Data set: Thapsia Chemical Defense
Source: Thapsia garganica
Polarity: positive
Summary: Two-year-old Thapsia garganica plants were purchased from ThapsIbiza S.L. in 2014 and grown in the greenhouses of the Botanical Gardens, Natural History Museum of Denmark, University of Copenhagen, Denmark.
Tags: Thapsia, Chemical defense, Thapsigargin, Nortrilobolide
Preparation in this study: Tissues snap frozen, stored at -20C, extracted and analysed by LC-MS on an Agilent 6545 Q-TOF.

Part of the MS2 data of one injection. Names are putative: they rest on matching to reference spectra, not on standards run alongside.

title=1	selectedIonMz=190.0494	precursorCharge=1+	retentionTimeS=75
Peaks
63.0226 ... 69 [C5H3+]
89.0382 ... 999 [C7H5+]
89.0845 ... 35
116.0490 ... 862 [C8H6N+ (loss of C2H2O3)]
126.0331 ... 36
144.0439 ... 262 [C9H6NO+ (loss of CH2O2)]
Annotation: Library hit: Kynurenic acid; C10H7NO3; [M+H]+; c1ccc2c(=O)cc(C(=O)O)[nH]c2c1.

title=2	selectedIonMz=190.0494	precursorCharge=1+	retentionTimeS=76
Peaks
63.0218 ... 99 [C5H3+]
75.0220 ... 34
89.0382 ... 999 [C7H5+]
89.0856 ... 43
116.0491 ... 920 [C8H6N+ (loss of C2H2O3)]
116.1040 ... 33
144.0433 ... 178 [C9H6NO+ (loss of CH2O2)]
Annotation: Putatively Kynurenic acid (C10H7NO3, [M+H]+): O=C(O)c1cc(=O)c2ccccc2[nH]1

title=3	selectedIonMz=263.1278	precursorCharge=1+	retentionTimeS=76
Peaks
43.0179 ... 250 [C2H3O+]
85.0276 ... 900 [C4H5O2+]
98.9747 ... 305
131.0835 ... 483
133.1003 ... 330 [C10H13+]
142.0764 ... 464 [C11H10+•]
145.1006 ... 999 [C11H13+]
156.0927 ... 391 [C12H12+•]
157.1014 ... 605 [C12H13+]
158.9973 ... 466
171.0802 ... 247 [C12H11O+ (loss of C3H8O3)]
171.1172 ... 349 [C13H15+ (loss of C2H4O4)]
189.1281 ... 306 [C13H17O+ (loss of C2H2O3)]
227.1047 ... 318 [C15H15O2+ (loss of 2 H2O)]
Annotation: C15H19O4+; most likely C15H18O4 as [M+H]+. No structure assigned.

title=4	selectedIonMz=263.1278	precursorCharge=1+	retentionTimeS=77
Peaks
43.0174 ... 798 [C2H3O+]
45.0325 ... 278 [C2H5O+]
55.0534 ... 248 [C4H7+]
56.9638 ... 271
85.0268 ... 320
91.0529 ... 242 [C7H7+]
98.9747 ... 571
105.0691 ... 984 [C8H9+]
128.0616 ... 299 [C10H8+•]
133.1005 ... 272 [C10H13+]
141.0668 ... 202
142.0767 ... 999 [C11H10+•]
155.0856 ... 305 [C12H11+]
166.0760 ... 240
Annotation: C15H19O4+; most likely C15H18O4 as [M+H]+. No structure assigned.

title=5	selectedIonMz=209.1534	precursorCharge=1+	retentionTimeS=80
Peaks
41.0380 ... 272 [C3H5+]
55.0544 ... 999 [C4H7+]
81.0700 ... 593 [C6H9+]
83.0486 ... 359 [C5H7O+]
95.0481 ... 912 [C6H7O+]
95.0855 ... 483 [C7H11+]
109.0644 ... 698 [C7H9O+]
109.1011 ... 523 [C8H13+]
111.0785 ... 323
121.0997 ... 356
123.0787 ... 271
125.0967 ... 279 [C8H13O+ (loss of C5H8O)]
133.1011 ... 451 [C10H13+ (loss of C3H8O2)]
149.0995 ... 307
Annotation: C13H21O2+; most likely C13H20O2 as [M+H]+. No structure assigned.
Candidates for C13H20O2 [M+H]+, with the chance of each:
- CC(=O)C=CC12OC1(C)CCCC2(C)C (0.17)
- CC1=CC(=O)CC(C)(C)C1C=CC(C)O (0.04)
- not listed (0.79)

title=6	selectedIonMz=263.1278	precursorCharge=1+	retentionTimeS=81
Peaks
93.0694 ... 433 [C7H9+]
94.0774 ... 423
101.0226 ... 403 [C4H5O3+]
105.0701 ... 875 [C8H9+]
121.1029 ... 439
131.0835 ... 405
133.1004 ... 706 [C10H13+]
143.0851 ... 566 [C11H11+]
149.0950 ... 428 [C10H13O+]
156.0927 ... 924 [C12H12+•]
171.0797 ... 651 [C12H11O+ (loss of C3H8O3)]
171.1175 ... 999 [C13H15+ (loss of C2H4O4)]
189.0903 ... 656 [C12H13O2+ (loss of C3H6O2)]
199.1129 ... 818
Annotation: C15H19O4+; most likely C15H18O4 as [M+H]+. No structure assigned.

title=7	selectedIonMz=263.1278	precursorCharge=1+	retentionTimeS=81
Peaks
56.9649 ... 214
67.0538 ... 210 [C5H7+]
91.0535 ... 403 [C7H7+]
98.9741 ... 387
105.0696 ... 999 [C8H9+]
112.9912 ... 207
127.0542 ... 352 [C10H7+]
128.0619 ... 312 [C10H8+•]
129.0689 ... 252 [C10H9+]
130.0777 ... 264 [C10H10+•]
131.0848 ... 264 [C10H11+]
141.0680 ... 209
152.0602 ... 212
157.0537 ... 202
Annotation: C15H19O4+; most likely C15H18O4 as [M+H]+. No structure assigned.

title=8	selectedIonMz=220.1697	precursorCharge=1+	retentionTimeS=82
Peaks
45.0331 ... 25 [C2H5O+]
118.0648 ... 112 [C8H8N+]
132.0801 ... 22 [C9H10N+ (loss of C5H12O)]
146.0951 ... 22 [C10H12N+ (loss of C4H10O)]
162.0911 ... 79 [C10H12NO+ (loss of C4H10)]
176.1062 ... 40 [C11H14NO+ (loss of C3H8)]
176.1427 ... 473 [C12H18N+ (loss of C2H4O)]
177.1139 ... 31
190.1224 ... 44 [C12H16NO+ (loss of C2H6)]
220.1693 ... 999 [C14H22NO+ (precursor)]
Annotation: C14H22NO+; most likely C14H21NO as [M+H]+. No structure assigned.
Candidates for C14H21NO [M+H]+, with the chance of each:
- 4-(4-butylphenyl)morpholine, CCCCc1ccc(N2CCOCC2)cc1 (0.14)
- 4-[4-(2-methylpropyl)phenyl]morpholine, CC(C)Cc1ccc(N2CCOCC2)cc1 (0.05)
- 4-[3-(2-methylpropyl)phenyl]morpholine, CC(C)Cc1cccc(N2CCOCC2)c1 (0.04)
- not listed (0.77)

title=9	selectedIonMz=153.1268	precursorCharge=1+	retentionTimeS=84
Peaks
43.0540 ... 194 [C3H7+]
51.0210 ... 157
53.0394 ... 260 [C4H5+]
55.0538 ... 646 [C4H7+ (loss of C6H10O)]
65.0379 ... 419 [C5H5+ (loss of C5H12O)]
67.0534 ... 478 [C5H7+ (loss of C5H10O)]
67.9333 ... 189
77.0385 ... 378 [C6H5+ (loss of C4H12O)]
78.9829 ... 193
79.0533 ... 289 [C6H7+ (loss of C4H10O)]
83.0490 ... 97 [C5H7O+ (loss of C5H10)]
91.0543 ... 999 [C7H7+ (loss of C3H10O)]
93.0700 ... 197 [C7H9+ (loss of C3H8O)]
109.0646 ... 188 [C7H9O+ (loss of C3H8)]
Annotation: C10H17O+; most likely C10H16O as [M+H]+. No structure assigned.
Candidates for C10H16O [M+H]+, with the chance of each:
- Piperitone, CC1=CC(=O)C(C(C)C)CC1 (0.17)
- carvotanacetone, CC1=CCC(C(C)C)CC1=O (0.07)
- Phellandral, (R)-, CC(C)C1CC=C(C=O)CC1 (0.05)
- Myrtenol, CC1(C)C2CC=C(CO)C1C2 (0.03)
- not listed (0.68)

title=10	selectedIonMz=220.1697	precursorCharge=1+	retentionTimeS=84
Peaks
45.0328 ... 42 [C2H5O+]
118.0646 ... 126 [C8H8N+]
132.0808 ... 47 [C9H10N+ (loss of C5H12O)]
146.0961 ... 33 [C10H12N+ (loss of C4H10O)]
162.0907 ... 72 [C10H12NO+ (loss of C4H10)]
176.1061 ... 51 [C11H14NO+ (loss of C3H8)]
176.1433 ... 480 [C12H18N+ (loss of C2H4O)]
176.2109 ... 15
177.1149 ... 20
190.1224 ... 31 [C12H16NO+ (loss of C2H6)]
220.1694 ... 999 [C14H22NO+ (precursor)]
Annotation: C14H22NO+; most likely C14H21NO as [M+H]+. No structure assigned.
Candidates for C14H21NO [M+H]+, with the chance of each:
- 4-(4-butylphenyl)morpholine, CCCCc1ccc(N2CCOCC2)cc1 (0.14)
- 4-[4-(2-methylpropyl)phenyl]morpholine, CC(C)Cc1ccc(N2CCOCC2)cc1 (0.05)
- 4-[3-(2-methylpropyl)phenyl]morpholine, CC(C)Cc1cccc(N2CCOCC2)c1 (0.04)
- not listed (0.77)

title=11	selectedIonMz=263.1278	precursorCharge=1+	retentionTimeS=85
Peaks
43.0173 ... 303 [C2H3O+]
85.0284 ... 868 [C4H5O2+]
105.0697 ... 334 [C8H9+]
129.0699 ... 381 [C10H9+]
131.0847 ... 679 [C10H11+]
142.0772 ... 770 [C11H10+•]
145.1009 ... 999 [C11H13+]
147.1176 ... 393 [C11H15+]
156.0941 ... 425 [C12H12+•]
157.1010 ... 872 [C12H13+]
171.1170 ... 383 [C13H15+ (loss of C2H4O4)]
181.1010 ... 311 [C14H13+ (loss of CH6O4)]
189.1268 ... 304 [C13H17O+ (loss of C2H2O3)]
227.1049 ... 362 [C15H15O2+ (loss of 2 H2O)]
Annotation: C15H19O4+; most likely C15H18O4 as [M+H]+. No structure assigned.

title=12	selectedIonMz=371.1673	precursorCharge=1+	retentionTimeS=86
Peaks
77.0386 ... 6
135.0899 ... 6
172.1301 ... 7
177.0550 ... 14 [C10H9O3+]
186.0844 ... 6
191.1055 ... 16 [C12H15O2+]
193.1219 ... 6
201.0363 ... 161 [C6H10NaO6+]
203.0520 ... 170 [C6H12NaO6+]
233.0597 ... 6
251.1105 ... 11 [C10H19O7+]
339.1416 ... 7
353.1534 ... 10
371.1675 ... 999 [C16H28NaO8+ (precursor)]
Annotation: C16H28NaO8+; most likely C16H28O8 as [M+Na]+. No structure assigned.

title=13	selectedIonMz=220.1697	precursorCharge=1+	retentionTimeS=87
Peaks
81.0688 ... 32 [C6H9+]
82.9802 ... 30
91.0533 ... 30 [C7H7+]
97.0637 ... 33 [C6H9O+]
118.0638 ... 105 [C8H8N+]
119.0816 ... 23
120.0802 ... 50 [C8H10N+]
146.1021 ... 35
160.1112 ... 52 [C11H14N+ (loss of C3H8O)]
162.0888 ... 77
176.1077 ... 51 [C11H14NO+ (loss of C3H8)]
176.1425 ... 527 [C12H18N+ (loss of C2H4O)]
190.1219 ... 28 [C12H16NO+ (loss of C2H6)]
220.1690 ... 999 [C14H22NO+ (precursor)]
Annotation: C14H22NO+; most likely C14H21NO as [M+H]+. No structure assigned.
Candidates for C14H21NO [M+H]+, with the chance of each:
- 4-(4-butylphenyl)morpholine, CCCCc1ccc(N2CCOCC2)cc1 (0.14)
- 4-[4-(2-methylpropyl)phenyl]morpholine, CC(C)Cc1ccc(N2CCOCC2)cc1 (0.05)
- 4-[3-(2-methylpropyl)phenyl]morpholine, CC(C)Cc1cccc(N2CCOCC2)c1 (0.04)
- not listed (0.77)

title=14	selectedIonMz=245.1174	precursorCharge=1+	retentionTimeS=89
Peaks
43.0172 ... 380 [C2H3O+]
105.0693 ... 170 [C8H9+]
129.0698 ... 170 [C10H9+]
133.1007 ... 381 [C10H13+]
141.0694 ... 427 [C11H9+]
142.0775 ... 863 [C11H10+•]
143.0857 ... 137 [C11H11+]
145.1002 ... 159 [C11H13+]
155.0856 ... 185 [C12H11+ (loss of C3H6O3)]
156.0932 ... 893 [C12H12+•]
157.1011 ... 999 [C12H13+ (loss of C3H4O3)]
171.1159 ... 287 [C13H15+ (loss of C2H2O3)]
175.1124 ... 144 [C12H15O+ (loss of C3H2O2)]
181.1012 ... 428 [C14H13+ (loss of CH2O2 + H2O)]
Annotation: Ion formula C15H17O3+; adduct and structure open.

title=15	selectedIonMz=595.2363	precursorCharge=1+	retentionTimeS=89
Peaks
111.0044 ... 48 [C3H4NaO3+]
111.0413 ... 145 [C4H8NaO2+]
157.1000 ... 35
179.0832 ... 31
203.0523 ... 397 [C6H12NaO6+]
249.0880 ... 184 [C15H14NaO2+]
267.0978 ... 43 [C15H16NaO3+]
355.1528 ... 61 [C19H24NaO5+]
429.1511 ... 74 [C21H26NaO8+]
447.1633 ... 721 [C21H28NaO9+]
535.2158 ... 999
536.2203 ... 55
595.2360 ... 508 [C27H40NaO13+ (precursor)]
Annotation: C27H40NaO13+; most likely C27H40O13 as [M+Na]+. No structure assigned. Likely class: Prenol lipids.

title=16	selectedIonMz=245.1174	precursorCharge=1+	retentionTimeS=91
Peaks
43.0171 ... 76 [C2H3O+]
85.0285 ... 85 [C4H5O2+]
133.1011 ... 318 [C10H13+]
142.0779 ... 113 [C11H10+•]
145.1004 ... 95 [C11H13+]
156.0935 ... 435 [C12H12+•]
157.1009 ... 999 [C12H13+ (loss of C3H4O3)]
171.1167 ... 574 [C13H15+ (loss of C2H2O3)]
181.1013 ... 225 [C14H13+ (loss of CH2O2 + H2O)]
189.1272 ... 122 [C13H17O+ (loss of C2O2)]
199.1113 ... 223 [C14H15O+ (loss of CH2O2)]
217.1210 ... 107 [C14H17O2+ (loss of CO)]
227.1062 ... 425 [C15H15O2+ (loss of H2O)]
245.1163 ... 367 [C15H17O3+ (precursor)]
Annotation: Ion formula C15H17O3+; adduct and structure open.

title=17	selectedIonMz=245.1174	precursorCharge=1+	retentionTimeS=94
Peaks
43.0170 ... 299 [C2H3O+]
133.1005 ... 863 [C10H13+]
141.0913 ... 208 [C8H13O2+]
149.0171 ... 211
156.0929 ... 284 [C12H12+•]
157.1004 ... 999 [C12H13+ (loss of C3H4O3)]
171.0785 ... 372
171.1151 ... 303
181.0970 ... 185
199.1115 ... 377 [C14H15O+ (loss of CH2O2)]
203.1011 ... 207
212.0817 ... 203 [C14H12O2+•]
227.1059 ... 243 [C15H15O2+ (loss of H2O)]
245.1162 ... 898 [C15H17O3+ (precursor)]
Annotation: Ion formula C15H17O3+; adduct and structure open.

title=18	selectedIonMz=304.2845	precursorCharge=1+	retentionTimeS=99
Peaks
41.0381 ... 129 [C3H5+]
42.0327 ... 54 [C2H4N+]
43.0535 ... 518 [C3H7+]
44.0490 ... 90 [C2H6N+]
45.0323 ... 91 [C2H5O+]
56.0489 ... 389 [C3H6N+]
57.0692 ... 490 [C4H9+]
58.0652 ... 167 [C3H8N+]
60.0439 ... 80 [C2H6NO+]
71.0849 ... 123 [C5H11+]
74.0595 ... 177 [C3H8NO+]
86.0599 ... 54 [C4H8NO+]
88.0752 ... 999 [C4H10NO+]
118.0858 ... 147 [C5H12NO2+]
Annotation: Ion formula C17H38NO3+; adduct and structure open.
Candidates, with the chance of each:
- dodecyl-bis(2-hydroxyethyl)-(hydroxymethyl)azanium, CCCCCCCCCCCC[N+](CO)(CCO)CCO as [M]+ (0.18)
- N,N-bis(2-hydroxyethyl)tridecan-1-amine oxide, CCCCCCCCCCCCC[N+]([O-])(CCO)CCO as [M+H]+ (0.05)
- CCCCCCCCCCCCO[N+](C)(CCO)CCO as [M]+ (in silico) (0.04)
- not listed (0.73)

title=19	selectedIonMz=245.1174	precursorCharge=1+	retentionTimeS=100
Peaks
43.0175 ... 101 [C2H3O+]
133.1010 ... 429 [C10H13+]
142.0777 ... 143 [C11H10+•]
145.1009 ... 182 [C11H13+]
156.0933 ... 397 [C12H12+•]
157.1011 ... 999 [C12H13+ (loss of C3H4O3)]
171.1169 ... 584 [C13H15+ (loss of C2H2O3)]
173.1321 ... 107 [C13H17+ (loss of C2O3)]
175.1117 ... 108 [C12H15O+ (loss of C3H2O2)]
199.1118 ... 158 [C14H15O+ (loss of CH2O2)]
217.1226 ... 130 [C14H17O2+ (loss of CO)]
227.1062 ... 568 [C15H15O2+ (loss of H2O)]
227.1841 ... 168
245.1177 ... 464 [C15H17O3+ (precursor)]
Annotation: Ion formula C15H17O3+; adduct and structure open.

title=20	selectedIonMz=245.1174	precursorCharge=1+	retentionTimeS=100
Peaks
43.0175 ... 348
128.0615 ... 123 [C10H8+•]
129.0691 ... 123 [C10H9+]
133.1010 ... 325 [C10H13+]
141.0698 ... 441 [C11H9+]
142.0775 ... 999 [C11H10+•]
145.1009 ... 222 [C11H13+]
155.0857 ... 221 [C12H11+ (loss of C3H6O3)]
156.0933 ... 646 [C12H12+•]
157.1010 ... 659 [C12H13+ (loss of C3H4O3)]
165.0700 ... 120 [C13H9+ (loss of C2H8O3)]
166.0774 ... 202 [C13H10+•]
171.1168 ... 145 [C13H15+ (loss of C2H2O3)]
181.1009 ... 322 [C14H13+ (loss of CH2O2 + H2O)]
Annotation: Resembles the [M+H]+ spectrum of Pterosin A (Cc1cc2c(c(C)c1CCO)C(=O)C(C)(CO)C2, m/z 249.1485); the precursor differs by -H4. So [M+H]+ of C15H16O3. The formula is firmer than the structure.

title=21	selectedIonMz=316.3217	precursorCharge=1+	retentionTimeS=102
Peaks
41.0379 ... 211 [C3H5+]
42.0329 ... 82 [C2H4N+]
43.0534 ... 941 [C3H7+]
44.0490 ... 168 [C2H6N+]
45.0328 ... 87 [C2H5O+]
56.0490 ... 103 [C3H6N+]
57.0694 ... 999 [C4H9+]
70.0646 ... 319 [C4H8N+]
71.0853 ... 142 [C5H11+]
74.0595 ... 148 [C3H8NO+]
85.1002 ... 35
88.0751 ... 846 [C4H10NO+]
88.1222 ... 32
106.0860 ... 124 [C4H12NO2+]
Annotation: C19H42NO2+; most likely C19H41NO2 as [M+H]+. No structure assigned.
Candidates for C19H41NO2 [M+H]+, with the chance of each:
- 2-[2-hydroxyethyl(pentadecyl)amino]ethanol, CCCCCCCCCCCCCCCN(CCO)CCO (0.44)
- 2-[2-hydroxyethyl(13-methyltetradecyl)amino]ethanol, CC(C)CCCCCCCCCCCCN(CCO)CCO (0.04)
- not listed (0.52)

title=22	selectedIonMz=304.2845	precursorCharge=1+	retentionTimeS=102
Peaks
41.0370 ... 80
43.0540 ... 391 [C3H7+]
44.0487 ... 108 [C2H6N+]
45.0334 ... 87 [C2H5O+]
45.0409 ... 95
55.0544 ... 68 [C4H7+]
56.0487 ... 170 [C3H6N+]
57.0687 ... 193 [C4H9+]
58.0639 ... 69 [C3H8N+]
71.0853 ... 97 [C5H11+]
74.0592 ... 124 [C3H8NO+]
88.0750 ... 999 [C4H10NO+]
105.0682 ... 63
118.0853 ... 112 [C5H12NO2+]
Annotation: Ion formula C17H38NO3+; adduct and structure open.
Candidates, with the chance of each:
- dodecyl-bis(2-hydroxyethyl)-(hydroxymethyl)azanium, CCCCCCCCCCCC[N+](CO)(CCO)CCO as [M]+ (0.18)
- N,N-bis(2-hydroxyethyl)tridecan-1-amine oxide, CCCCCCCCCCCCC[N+]([O-])(CCO)CCO as [M+H]+ (0.05)
- CCCCCCCCCCCCO[N+](C)(CCO)CCO as [M]+ (in silico) (0.04)
- not listed (0.73)

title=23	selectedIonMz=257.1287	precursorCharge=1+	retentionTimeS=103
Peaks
185.1056 ... 16 [C12H13N2+ (loss of C3H4O2)]
187.0858 ... 22 [C11H11N2O+ (loss of C4H6O)]
197.0845 ... 19
200.0962 ... 24
212.1064 ... 64 [C14H14NO+ (loss of CH3NO)]
214.1202 ... 26
228.0900 ... 124 [C13H12N2O2+•]
229.0965 ... 130 [C13H13N2O2+ (loss of C2H4)]
229.1330 ... 270 [C14H17N2O+ (loss of CO)]
239.1153 ... 18
240.1013 ... 42 [C15H14NO2+ (loss of NH3)]
241.0966 ... 16 [C14H13N2O2+ (loss of CH4)]
242.1046 ... 159 [C14H14N2O2+•]
257.1284 ... 999 [C15H17N2O2+ (precursor)]
Annotation: Ion formula C15H17N2O2+; adduct and structure open.

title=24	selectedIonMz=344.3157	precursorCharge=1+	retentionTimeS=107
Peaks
43.0538 ... 97 [C3H7+]
71.0846 ... 133 [C5H11+]
74.0594 ... 336 [C3H8NO+]
79.0541 ... 98 [C6H7+]
85.0997 ... 72
88.0750 ... 225 [C4H10NO+]
131.0011 ... 110
134.0813 ... 189 [C5H12NO3+]
147.0302 ... 73
217.0395 ... 72
228.0570 ... 110
284.2949 ... 364 [C18H38NO+ (loss of C2H4O2)]
293.0546 ... 69
344.3154 ... 999 [C20H42NO3+ (precursor)]
Annotation: Ion formula C20H42NO3+; adduct and structure open.

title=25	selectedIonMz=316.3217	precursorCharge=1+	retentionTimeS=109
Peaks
41.0376 ... 213 [C3H5+]
42.0331 ... 185 [C2H4N+]
43.0537 ... 999 [C3H7+]
44.0486 ... 360 [C2H6N+]
45.0326 ... 117 [C2H5O+]
57.0694 ... 884 [C4H9+]
58.0653 ... 35
62.0595 ... 33
68.0494 ... 46 [C4H6N+]
70.0646 ... 691 [C4H8N+]
71.0852 ... 155 [C5H11+]
88.0753 ... 667 [C4H10NO+]
102.0908 ... 35
106.0860 ... 230 [C4H12NO2+]
Annotation: C19H42NO2+; most likely C19H41NO2 as [M+H]+. No structure assigned. Likely class: Organonitrogen compounds.
Candidates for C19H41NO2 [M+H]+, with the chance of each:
- 2-[2-hydroxyethyl(pentadecyl)amino]ethanol, CCCCCCCCCCCCCCCN(CCO)CCO (0.44)
- 2-[2-hydroxyethyl(13-methyltetradecyl)amino]ethanol, CC(C)CCCCCCCCCCCCN(CCO)CCO (0.04)
- not listed (0.52)

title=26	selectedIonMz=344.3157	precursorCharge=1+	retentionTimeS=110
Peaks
43.0539 ... 54 [C3H7+]
57.0700 ... 90 [C4H9+]
71.0850 ... 74 [C5H11+]
74.0595 ... 184 [C3H8NO+]
85.0995 ... 30
88.0754 ... 226 [C4H10NO+]
134.0804 ... 133 [C5H12NO3+]
284.2949 ... 684 [C18H38NO+ (loss of C2H4O2)]
284.3575 ... 26
285.2946 ... 30
344.3158 ... 999 [C20H42NO3+ (precursor)]
Annotation: C20H42NO3+; most likely C20H41NO3 as [M+H]+. No structure assigned.

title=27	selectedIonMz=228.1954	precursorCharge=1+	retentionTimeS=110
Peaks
69.0691 ... 279 [C5H9+]
81.0690 ... 206 [C6H9+]
83.0849 ... 887 [C6H11+]
95.0862 ... 241 [C7H11+]
97.1013 ... 546 [C7H13+]
109.1012 ... 853 [C8H13+]
121.1005 ... 168 [C9H13+]
135.1153 ... 146 [C10H15+ (loss of C3H11NO2)]
149.1305 ... 130
151.1482 ... 409 [C11H19+ (loss of C2H7NO2)]
175.1485 ... 999 [C13H19+ (loss of 2 H2O + NH3)]
193.1586 ... 268 [C13H21O+ (loss of H2O + NH3)]
211.1688 ... 386 [C13H23O2+ (loss of NH3)]
228.1942 ... 137 [C13H26NO2+ (precursor)]
Annotation: Ion formula C13H26NO2+; adduct and structure open.

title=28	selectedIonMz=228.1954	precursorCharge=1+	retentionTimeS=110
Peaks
55.0534 ... 407 [C4H7+]
67.0537 ... 401 [C5H7+]
71.0468 ... 89
71.0860 ... 97 [C5H11+]
79.0550 ... 91 [C6H7+]
81.0693 ... 336 [C6H9+]
83.0857 ... 622 [C6H11+]
93.0691 ... 270 [C7H9+]
95.0854 ... 999 [C7H11+]
96.0870 ... 93
105.0287 ... 92
109.1008 ... 701 [C8H13+]
119.0856 ... 88 [C9H11+]
147.1176 ... 91 [C11H15+ (loss of C2H11NO2)]
Annotation: Ion formula C13H26NO2+; adduct and structure open.

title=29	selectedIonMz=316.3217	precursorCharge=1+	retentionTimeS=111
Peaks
41.0380 ... 197 [C3H5+]
42.0332 ... 144 [C2H4N+]
43.0538 ... 999 [C3H7+]
44.0490 ... 264 [C2H6N+]
45.0328 ... 121 [C2H5O+]
55.0538 ... 87 [C4H7+]
57.0692 ... 799 [C4H9+]
70.0645 ... 701 [C4H8N+]
71.0852 ... 149 [C5H11+]
88.0753 ... 514 [C4H10NO+]
102.0908 ... 90 [C5H12NO+]
106.0857 ... 153 [C4H12NO2+]
Annotation: C19H42NO2+; most likely C19H41NO2 as [M+H]+. No structure assigned. Likely class: Organonitrogen compounds.
Candidates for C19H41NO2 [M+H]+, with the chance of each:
- 2-[2-hydroxyethyl(pentadecyl)amino]ethanol, CCCCCCCCCCCCCCCN(CCO)CCO (0.44)
- 2-[2-hydroxyethyl(13-methyltetradecyl)amino]ethanol, CC(C)CCCCCCCCCCCCN(CCO)CCO (0.04)
- not listed (0.52)

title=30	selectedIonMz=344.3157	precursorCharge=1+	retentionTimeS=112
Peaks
43.0531 ... 29 [C3H7+]
57.0693 ... 96 [C4H9+]
71.0859 ... 98 [C5H11+]
72.0162 ... 20
74.0592 ... 213 [C3H8NO+]
83.0853 ... 21 [C6H11+]
88.0755 ... 199 [C4H10NO+]
126.0606 ... 20
131.0005 ... 20
176.1049 ... 23
181.0959 ... 23
284.2946 ... 534 [C18H38NO+ (loss of C2H4O2)]
326.3047 ... 41 [C20H40NO2+ (loss of H2O)]
344.3154 ... 999 [C20H42NO3+ (precursor)]
Annotation: C20H42NO3+; most likely C20H41NO3 as [M+H]+. No structure assigned.
